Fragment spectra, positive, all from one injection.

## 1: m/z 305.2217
strong, above 15% of base peak:
72.0807 [C4H10N+], 86.0964 [C5H12N+], 105.0697 [C8H9+], 122.0961 [C8H12N+ loss of C10H17NO2], 156.1379 [C9H18NO+ loss of C9H11NO], 184.1326 [C10H18NO2+ loss of C8H11N]
weak, below 15%:
73.0836, 79.0545, 85.0648, 87.0998, 103.0542, 106.0732, 123.0995, 157.1413, 185.1363, 221.1651, 235.1803, 305.2191 [C18H29N2O2+ precursor]
-> Likely formula C18H28N2O2 ([M+H]+, ion C18H29N2O2+). RT = 9.4 min.
Chance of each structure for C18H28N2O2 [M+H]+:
  2-(butanoylamino)-4-methyl-N-(2-phenylethyl)pentanamide, CCCC(=O)NC(CC(C)C)C(=O)NCCc1ccccc1 13%
  CCCC(=O)NC(C(=O)NCCc1ccccc1)C(C)CC (in silico) 4%
  none of these 83%

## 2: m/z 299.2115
strong, above 15% of base peak:
105.0698 [C8H9+ loss of C11H18N2O], 121.0646 [C8H9O+ loss of C11H18N2], 152.1431 [C10H18N+ loss of C9H9NO], 179.1537 [C11H19N2+ loss of C8H8O], 299.2118 [C19H27N2O+ precursor]
weak, below 15%:
77.0382 [C6H5+], 82.0656 [C5H8N+], 86.0965 [C5H12N+], 91.0540 [C7H7+], 93.0698 [C7H9+], 103.0540 [C8H7+ loss of C11H20N2O], 122.0684, 150.1140, 180.1569, 297.2328
-> Ion formula C19H27N2O+; adduct and structure open. RT = 9.4 min

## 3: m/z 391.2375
strong, above 15% of base peak:
105.0697 [C8H9+], 150.1269 [C10H16N+], 231.1857 [C15H23N2+ loss of C10H8O2], 245.2006 [C16H25N2+ loss of C9H6O2], 391.2373 [C25H31N2O2+ precursor]
weak, below 15%:
106.0733, 107.0490 [C7H7O+], 242.1528 [C16H20NO+ loss of C9H11NO], 244.1704, 247.2174, 270.1489 [C17H20NO2+ loss of C8H11N], 331.1794 [C22H23N2O+ loss of C3H8O], 373.2258 [C25H29N2O+ loss of H2O]
-> Level 4: C25H30N2O2 | [M+H]+. RT = 9.4 min

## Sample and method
Species: Pseudoalteromonas
MS platform: impact II
Extract: fresh (wet) material
Material: bacterial culture from coral isolate
